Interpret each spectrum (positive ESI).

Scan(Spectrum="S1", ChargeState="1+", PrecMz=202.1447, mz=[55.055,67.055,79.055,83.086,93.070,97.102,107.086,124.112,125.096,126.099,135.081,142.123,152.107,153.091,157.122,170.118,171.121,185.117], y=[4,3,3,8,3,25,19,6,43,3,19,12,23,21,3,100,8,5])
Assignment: C10H20NO3+; most likely C10H19NO3 as [M+H]+. No structure assigned. Class: Fatty Acyls. (p = 0.98). Elutes at 342 s.
Candidates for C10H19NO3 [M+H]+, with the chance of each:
- methyl 9-amino-9-oxononanoate, COC(=O)CCCCCCCC(N)=O: 0.42
- 10-amino-10-oxodecanoic acid, NC(=O)CCCCCCCCC(=O)O: 0.03
- 8-amino-3,6-dimethyl-8-oxooctanoic acid, CC(CCC(C)CC(=O)O)CC(N)=O: 0.03
- other: 0.52
Peaks:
- 185.117 C10H17O3+ (NH3 lost)
- 170.118 C9H16NO2+ (CH4O lost)
- 153.091 C9H13O2+ (CH7NO lost)
- 152.107 C9H14NO+ (CH6O2 lost)
- 142.123 C8H16NO+ (C2H4O2 lost)
- 135.081 C9H11O+ (CH9NO2 lost)
- 125.096 C8H13O+ (C2H7NO2 lost)
- 124.112 C8H14N+ (C2H6O3 lost)
- 107.086 C8H11+ (C2H9NO3 lost)
- 97.102 C7H13+
- 83.086 C6H11+

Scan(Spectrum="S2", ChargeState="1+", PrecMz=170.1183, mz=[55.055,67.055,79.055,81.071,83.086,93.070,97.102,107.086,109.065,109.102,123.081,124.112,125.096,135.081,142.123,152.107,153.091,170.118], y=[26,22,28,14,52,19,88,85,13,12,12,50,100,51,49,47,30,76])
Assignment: Composition C9H16NO2+; not identified further. (p = 1.00) May be an in-source fragment of S1. Elutes at 342 s.
Peaks:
- 170.118 precursor
- 153.091 C9H13O2+ (NH3 lost)
- 152.107 C9H14NO+ (H2O lost)
- 142.123 C8H16NO+ (CO lost)
- 135.081 C9H11O+ (H2O + NH3 lost)
- 125.096 C8H13O+ (CH3NO lost)
- 124.112 C8H14N+ (CH2O2 lost)
- 123.081 C8H11O+ (CH5NO lost)
- 109.102 C8H13+ (CH3NO2 lost)
- 109.065 C7H9O+ (C2H7NO lost)
- 107.086 C8H11+ (CH5NO2 lost)
- 97.102 C7H13+ (C2H3NO2 lost)
- 93.070 C7H9+ (C2H7NO2 lost)
- 83.086 C6H11+ (C3H5NO2 lost)
- 81.071 C6H9+ (C3H7NO2 lost)
- 79.055 C6H7+ (C3H9NO2 lost)
- 67.055 C5H7+
- 55.055 C4H7+

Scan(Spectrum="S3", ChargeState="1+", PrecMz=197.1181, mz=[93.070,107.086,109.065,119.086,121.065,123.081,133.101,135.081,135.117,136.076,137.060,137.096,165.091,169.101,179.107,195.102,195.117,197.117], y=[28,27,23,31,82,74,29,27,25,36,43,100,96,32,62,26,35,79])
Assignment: Composition C11H17O3+; not identified further. (p = 1.00). Elutes at 343 s.
Peaks:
- 197.117 precursor
- 179.107 C11H15O2+ (H2O lost)
- 165.091 C10H13O2+ (CH4O lost)
- 137.096 C9H13O+ (C2H4O2 lost)
- 137.060 C8H9O2+ (C3H8O lost)
- 135.117 C10H15+ (CH2O3 lost)
- 135.081 C9H11O+ (C2H6O2 lost)
- 133.101 C10H13+ (CH2O2 + H2O lost)
- 123.081 C8H11O+ (C3H6O2 lost)
- 121.065 C8H9O+ (C3H8O2 lost)
- 119.086 C9H11+ (C2H6O3 lost)
- 109.065 C7H9O+ (C4H8O2 lost)
- 107.086 C8H11+ (C3H6O3 lost)
- 93.070 C7H9+

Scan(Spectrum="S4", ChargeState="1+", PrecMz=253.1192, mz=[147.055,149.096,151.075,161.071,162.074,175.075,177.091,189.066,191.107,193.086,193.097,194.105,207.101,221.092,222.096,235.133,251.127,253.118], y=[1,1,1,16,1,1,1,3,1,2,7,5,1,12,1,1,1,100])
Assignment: Composition C12H17N2O4+; not identified further. (p = 1.00). Elutes at 345 s.
Peaks:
- 253.118 precursor
- 221.092 C11H13N2O3+ (CH4O lost)
- 194.105 C10H14N2O2+•
- 193.097 C10H13N2O2+ (C2H4O2 lost)
- 193.086 C11H13O3+ (CH4N2O lost)
- 189.066 C10H9N2O2+ (C2H8O2 lost)
- 177.091 C11H13O2+ (CH4N2O2 lost)
- 175.075 C11H11O2+ (CH6N2O2 lost)
- 161.071 C9H9N2O+ (C3H8O3 lost)
- 151.075 C9H11O2+
- 149.096 C10H13O+
- 147.055 C8H7N2O+

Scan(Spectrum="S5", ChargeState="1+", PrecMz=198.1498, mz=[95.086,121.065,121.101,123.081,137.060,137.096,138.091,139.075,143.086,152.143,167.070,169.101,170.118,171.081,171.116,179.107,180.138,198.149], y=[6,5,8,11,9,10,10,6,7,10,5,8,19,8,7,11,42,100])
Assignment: Composition C11H20NO2+; not identified further. (p = 1.00). Elutes at 347 s.
Peaks:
- 198.149 precursor
- 180.138 C11H18NO+ (H2O lost)
- 170.118 C9H16NO2+ (C2H4 lost)
- 152.143 C10H18N+ (CH2O2 lost)
- 139.075 C8H11O2+ (C3H9N lost)
- 137.096 C9H13O+ (C2H7NO lost)
- 123.081 C8H11O+ (C3H9NO lost)
- 121.065 C8H9O+ (C3H11NO lost)
- 95.086 C7H11+

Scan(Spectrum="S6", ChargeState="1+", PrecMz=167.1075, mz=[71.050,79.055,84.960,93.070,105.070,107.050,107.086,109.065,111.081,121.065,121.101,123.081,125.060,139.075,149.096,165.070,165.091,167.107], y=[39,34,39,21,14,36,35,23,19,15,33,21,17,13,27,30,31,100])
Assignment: Composition C10H15O2+; not identified further. (p = 0.99). Elutes at 348 s.
Peaks:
- 167.107 precursor
- 149.096 C10H13O+ (H2O lost)
- 139.075 C8H11O2+ (C2H4 lost)
- 125.060 C7H9O2+ (C3H6 lost)
- 123.081 C8H11O+ (C2H4O lost)
- 121.065 C8H9O+ (C2H6O lost)
- 111.081 C7H11O+ (C3H4O lost)
- 109.065 C7H9O+ (C3H6O lost)
- 107.086 C8H11+ (C2H4O2 lost)
- 107.050 C7H7O+ (C3H8O lost)
- 105.070 C8H9+ (C2H6O2 lost)
- 93.070 C7H9+ (C3H6O2 lost)
- 79.055 C6H7+ (C4H8O2 lost)
- 71.050 C4H7O+ (C6H8O lost)

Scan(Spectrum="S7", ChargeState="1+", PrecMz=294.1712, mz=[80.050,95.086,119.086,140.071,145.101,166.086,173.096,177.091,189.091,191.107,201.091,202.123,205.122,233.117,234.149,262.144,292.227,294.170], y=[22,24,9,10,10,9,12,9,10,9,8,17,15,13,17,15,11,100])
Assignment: Composition C16H24NO4+; not identified further. (p = 0.99). Elutes at 349 s.
Peaks:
- 294.170 precursor
- 262.144 C15H20NO3+ (CH4O lost)
- 234.149 C14H20NO2+ (C2H4O2 lost)
- 233.117 C14H17O3+ (C2H7NO lost)
- 205.122 C13H17O2+ (C3H7NO2 lost)
- 202.123 C13H16NO+ (C3H8O3 lost)
- 201.091 C13H13O2+ (C3H11NO2 lost)
- 191.107 C12H15O2+
- 189.091 C12H13O2+
- 177.091 C11H13O2+
- 173.096 C12H13O+
- 166.086 C9H12NO2+
- 145.101 C11H13+
- 140.071 C7H10NO2+
- 119.086 C9H11+
- 95.086 C7H11+
- 80.050 C5H6N+

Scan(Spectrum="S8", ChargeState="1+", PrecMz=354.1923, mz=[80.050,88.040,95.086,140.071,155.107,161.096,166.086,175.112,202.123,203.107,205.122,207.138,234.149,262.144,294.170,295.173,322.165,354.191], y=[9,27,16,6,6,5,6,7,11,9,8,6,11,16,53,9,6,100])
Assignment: C18H28NO6+; most likely C18H27NO6 as [M+H]+. No structure assigned. (p = 0.97). Elutes at 350 s.
Candidates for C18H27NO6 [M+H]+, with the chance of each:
- COC(=O)CC1C(C(C)=CC=CC(C)C(=O)OC)CNC1C(=O)OC (in silico): 0.14
- other: 0.86
Peaks:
- 354.191 precursor
- 322.165 C17H24NO5+ (CH4O lost)
- 294.170 C16H24NO4+ (C2H4O2 lost)
- 262.144 C15H20NO3+ (C3H8O3 lost)
- 234.149 C14H20NO2+
- 207.138 C13H19O2+
- 205.122 C13H17O2+
- 203.107 C13H15O2+
- 202.123 C13H16NO+
- 175.112 C12H15O+
- 166.086 C9H12NO2+
- 161.096 C11H13O+
- 155.107 C9H15O2+
- 140.071 C7H10NO2+
- 95.086 C7H11+
- 88.040 C3H6NO2+
- 80.050 C5H6N+

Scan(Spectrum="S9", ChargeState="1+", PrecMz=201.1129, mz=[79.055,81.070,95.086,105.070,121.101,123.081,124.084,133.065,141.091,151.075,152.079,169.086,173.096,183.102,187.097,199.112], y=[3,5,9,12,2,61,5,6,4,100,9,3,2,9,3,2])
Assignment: Composition C10H17O4+; not identified further. (p = 1.00). Elutes at 350 s.
Peaks:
- 183.102 C10H15O3+ (H2O lost)
- 151.075 C9H11O2+ (CH6O2 lost)
- 141.091 C8H13O2+ (C2H4O2 lost)
- 133.065 C9H9O+ (CH8O3 lost)
- 123.081 C8H11O+ (C2H6O3 lost)
- 105.070 C8H9+ (C2H8O4 lost)
- 95.086 C7H11+
- 81.070 C6H9+

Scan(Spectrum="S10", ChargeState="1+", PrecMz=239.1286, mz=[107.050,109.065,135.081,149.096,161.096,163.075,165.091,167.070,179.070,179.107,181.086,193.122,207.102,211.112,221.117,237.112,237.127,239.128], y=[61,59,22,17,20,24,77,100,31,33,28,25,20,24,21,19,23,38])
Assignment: Composition C13H19O4+; not identified further. (p = 1.00). Elutes at 350 s.
Peaks:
- 239.128 precursor
- 221.117 C13H17O3+ (H2O lost)
- 207.102 C12H15O3+ (CH4O lost)
- 193.122 C12H17O2+ (CH2O2 lost)
- 181.086 C10H13O3+ (C3H6O lost)
- 179.107 C11H15O2+ (C2H4O2 lost)
- 179.070 C10H11O3+ (C3H8O lost)
- 167.070 C9H11O3+ (C4H8O lost)
- 165.091 C10H13O2+ (C3H6O2 lost)
- 163.075 C10H11O2+ (C3H8O2 lost)
- 161.096 C11H13O+ (C2H6O3 lost)
- 149.096 C10H13O+ (C3H6O3 lost)
- 135.081 C9H11O+
- 109.065 C7H9O+
- 107.050 C7H7O+

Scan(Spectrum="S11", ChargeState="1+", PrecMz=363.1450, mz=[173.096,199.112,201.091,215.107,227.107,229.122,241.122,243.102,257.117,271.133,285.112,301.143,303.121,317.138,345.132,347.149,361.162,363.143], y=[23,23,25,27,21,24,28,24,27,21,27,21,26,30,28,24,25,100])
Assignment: Composition C19H23O7+; not identified further. (p = 0.99). Elutes at 351 s.
Peaks:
- 363.143 precursor
- 345.132 C19H21O6+ (H2O lost)
- 317.138 C18H21O5+ (CH2O2 lost)
- 301.143 C18H21O4+ (CH2O3 lost)
- 285.112 C17H17O4+ (C2H6O3 lost)
- 271.133 C17H19O3+ (C2H4O4 lost)
- 257.117 C16H17O3+
- 243.102 C15H15O3+
- 241.122 C16H17O2+
- 229.122 C15H17O2+
- 227.107 C15H15O2+
- 215.107 C14H15O2+
- 201.091 C13H13O2+
- 199.112 C14H15O+
- 173.096 C12H13O+

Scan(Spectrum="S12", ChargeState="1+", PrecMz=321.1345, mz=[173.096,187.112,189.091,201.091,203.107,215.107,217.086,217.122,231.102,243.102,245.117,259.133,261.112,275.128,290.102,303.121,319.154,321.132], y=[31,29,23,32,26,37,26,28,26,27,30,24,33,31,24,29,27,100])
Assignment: Composition C17H21O6+; not identified further. (p = 1.00). Elutes at 351 s.
Peaks:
- 321.132 precursor
- 275.128 C16H19O4+ (CH2O2 lost)
- 261.112 C15H17O4+ (C2H4O2 lost)
- 259.133 C16H19O3+ (CH2O3 lost)
- 245.117 C15H17O3+ (C2H4O3 lost)
- 243.102 C15H15O3+ (C2H6O3 lost)
- 231.102 C14H15O3+ (C3H6O3 lost)
- 217.122 C14H17O2+
- 217.086 C13H13O3+
- 215.107 C14H15O2+
- 203.107 C13H15O2+
- 201.091 C13H13O2+
- 189.091 C12H13O2+
- 187.112 C13H15O+
- 173.096 C12H13O+

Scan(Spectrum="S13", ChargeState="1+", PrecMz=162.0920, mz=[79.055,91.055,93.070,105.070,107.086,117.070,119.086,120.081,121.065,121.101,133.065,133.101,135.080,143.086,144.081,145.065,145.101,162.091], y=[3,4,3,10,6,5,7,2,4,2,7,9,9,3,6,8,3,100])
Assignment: Composition C10H12NO+; not identified further. (p = 0.99). Elutes at 351 s.
Peaks:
- 162.091 precursor
- 145.065 C10H9O+ (NH3 lost)
- 144.081 C10H10N+ (H2O lost)
- 135.080 C9H11O+ (HCN lost)
- 133.065 C9H9O+ (CH3N lost)
- 121.065 C8H9O+ (C2H3N lost)
- 120.081 C8H10N+ (C2H2O lost)
- 119.086 C9H11+ (HNCO lost)
- 117.070 C9H9+ (CH3NO lost)
- 107.086 C8H11+ (C2HNO lost)
- 105.070 C8H9+ (C2H3NO lost)
- 93.070 C7H9+ (C3H3NO lost)
- 91.055 C7H7+ (C3H5NO lost)
- 79.055 C6H7+ (C4H5NO lost)

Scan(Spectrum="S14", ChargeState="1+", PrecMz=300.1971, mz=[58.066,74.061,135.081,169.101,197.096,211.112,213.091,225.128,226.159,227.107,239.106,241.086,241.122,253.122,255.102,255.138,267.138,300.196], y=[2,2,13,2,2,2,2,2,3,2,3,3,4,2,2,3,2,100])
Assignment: Composition C19H26NO2+; not identified further. (p = 0.97). Elutes at 355 s.
Peaks:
- 300.196 precursor
- 255.138 C17H19O2+ (C2H7N lost)
- 241.122 C16H17O2+ (C3H9N lost)
- 227.107 C15H15O2+ (C4H11N lost)
- 226.159 C16H20N+ (C3H6O2 lost)
- 225.128 C16H17O+ (C3H9NO lost)
- 213.091 C14H13O2+ (C5H13N lost)
- 211.112 C15H15O+ (C4H11NO lost)
- 197.096 C14H13O+
- 169.101 C13H13+
- 135.081 C9H11O+
- 74.061 C3H8NO+
- 58.066 C3H8N+

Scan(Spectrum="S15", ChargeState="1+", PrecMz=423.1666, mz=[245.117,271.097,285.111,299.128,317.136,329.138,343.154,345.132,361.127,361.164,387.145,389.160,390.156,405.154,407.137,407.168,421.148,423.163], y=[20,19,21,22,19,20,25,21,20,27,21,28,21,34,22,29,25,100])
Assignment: Composition C21H27O9+; not identified further. (p = 0.94). Elutes at 355 s.
Peaks:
- 423.163 precursor
- 407.137 C20H23O9+ (CH4 lost)
- 405.154 C21H25O8+ (H2O lost)
- 387.145 C21H23O7+ (2 H2O lost)
- 361.164 C20H25O6+ (CH2O3 lost)
- 361.127 C19H21O7+ (C2H6O2 lost)
- 343.154 C20H23O5+ (CH4O4 lost)
- 329.138 C19H21O5+ (C2H6O4 lost)
- 299.128 C18H19O4+
- 285.111 C17H17O4+
- 271.097 C16H15O4+
- 245.117 C15H17O3+

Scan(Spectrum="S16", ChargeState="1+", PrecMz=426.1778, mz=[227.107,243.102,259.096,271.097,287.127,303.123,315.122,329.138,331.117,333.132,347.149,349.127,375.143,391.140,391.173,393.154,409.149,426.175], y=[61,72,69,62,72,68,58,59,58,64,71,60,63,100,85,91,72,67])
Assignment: C20H28NO9+; most likely C20H24O9 as [M+NH4]+. No structure assigned. (p = 0.97). Elutes at 355 s.
Peaks:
- 426.175 precursor
- 409.149 C20H25O9+ (NH3 lost)
- 391.140 C20H23O8+ (H2O + NH3 lost)
- 347.149 C19H23O6+ (CH5NO3 lost)
- 331.117 C18H19O6+ (C2H9NO3 lost)
- 329.138 C19H21O5+ (CH7NO4 lost)
- 315.122 C18H19O5+
- 303.123 C17H19O5+
- 287.127 C17H19O4+
- 259.096 C15H15O4+
- 243.102 C15H15O3+
- 227.107 C15H15O2+

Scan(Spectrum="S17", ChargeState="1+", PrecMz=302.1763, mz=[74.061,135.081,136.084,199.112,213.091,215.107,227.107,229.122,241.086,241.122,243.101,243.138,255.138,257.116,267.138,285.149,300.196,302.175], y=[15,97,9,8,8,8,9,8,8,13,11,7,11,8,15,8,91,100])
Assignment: C18H24NO3+; most likely C18H20O3 as [M+NH4]+. No structure assigned. (p = 0.97). Elutes at 355 s.
Peaks:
- 302.175 precursor
- 285.149 C18H21O3+ (NH3 lost)
- 267.138 C18H19O2+ (H2O + NH3 lost)
- 255.138 C17H19O2+ (CH5NO lost)
- 243.138 C16H19O2+ (C2H5NO lost)
- 243.101 C15H15O3+ (C3H9N lost)
- 241.122 C16H17O2+ (C2H7NO lost)
- 229.122 C15H17O2+ (C3H7NO lost)
- 227.107 C15H15O2+ (C3H9NO lost)
- 215.107 C14H15O2+ (C4H9NO lost)
- 213.091 C14H13O2+ (C4H11NO lost)
- 199.112 C14H15O+
- 135.081 C9H11O+

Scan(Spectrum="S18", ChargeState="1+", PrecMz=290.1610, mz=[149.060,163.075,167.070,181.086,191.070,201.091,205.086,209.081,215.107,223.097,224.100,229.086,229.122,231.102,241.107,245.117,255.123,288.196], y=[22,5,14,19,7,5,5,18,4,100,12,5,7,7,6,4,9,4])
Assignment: C13H24NO6+; most likely C13H20O6 as [M+NH4]+. No structure assigned. (p = 1.00). Elutes at 356 s.
Peaks:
- 255.123 C13H19O5+ (H2O + NH3 lost)
- 241.107 C12H17O5+ (CH7NO lost)
- 223.097 C12H15O4+ (CH9NO2 lost)
- 209.081 C11H13O4+ (C2H11NO2 lost)
- 205.086 C12H13O3+ (CH11NO3 lost)
- 201.091 C13H13O2+ (H11NO4 lost)
- 191.070 C11H11O3+ (C2H13NO3 lost)
- 181.086 C10H13O3+
- 163.075 C10H11O2+
- 149.060 C9H9O2+

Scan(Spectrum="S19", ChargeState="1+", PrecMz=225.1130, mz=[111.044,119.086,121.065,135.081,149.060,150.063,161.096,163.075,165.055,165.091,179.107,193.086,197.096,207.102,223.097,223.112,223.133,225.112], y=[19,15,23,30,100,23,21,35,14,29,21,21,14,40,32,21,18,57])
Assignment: Composition C12H17O4+; not identified further. (p = 1.00). Elutes at 359 s.
Peaks:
- 225.112 precursor
- 207.102 C12H15O3+ (H2O lost)
- 193.086 C11H13O3+ (CH4O lost)
- 179.107 C11H15O2+ (CH2O2 lost)
- 165.091 C10H13O2+ (C2H4O2 lost)
- 165.055 C9H9O3+ (C3H8O lost)
- 163.075 C10H11O2+ (C2H6O2 lost)
- 161.096 C11H13O+ (CH2O2 + H2O lost)
- 149.060 C9H9O2+ (C3H8O2 lost)
- 135.081 C9H11O+ (C3H6O3 lost)
- 121.065 C8H9O+
- 119.086 C9H11+
- 111.044 C6H7O2+

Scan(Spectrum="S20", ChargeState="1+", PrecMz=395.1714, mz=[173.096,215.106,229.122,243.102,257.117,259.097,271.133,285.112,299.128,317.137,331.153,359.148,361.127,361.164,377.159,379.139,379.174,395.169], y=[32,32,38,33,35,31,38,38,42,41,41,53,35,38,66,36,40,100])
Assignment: Composition C20H27O8+; not identified further. (p = 0.99). Elutes at 359 s.
Peaks:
- 395.169 precursor
- 379.139 C19H23O8+ (CH4 lost)
- 377.159 C20H25O7+ (H2O lost)
- 361.127 C19H21O7+ (CH6O lost)
- 359.148 C20H23O6+ (2 H2O lost)
- 331.153 C19H23O5+ (CH2O2 + H2O lost)
- 317.137 C18H21O5+ (C2H6O3 lost)
- 299.128 C18H19O4+ (C2H8O4 lost)
- 285.112 C17H17O4+
- 271.133 C17H19O3+
- 259.097 C15H15O4+
- 257.117 C16H17O3+
- 243.102 C15H15O3+
- 229.122 C15H17O2+
- 215.106 C14H15O2+
- 173.096 C12H13O+

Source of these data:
Listed for the study as a whole: Synechococcus, environmental samples
Mass spectrometer: Q Exactive HF-X
Preparation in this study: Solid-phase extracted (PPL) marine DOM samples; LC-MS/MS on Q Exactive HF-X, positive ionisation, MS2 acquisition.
Method: positive mode, MS2, Q Exactive HF-X
Dataset: DOM Interlab-LCMS 2021 - lab 18
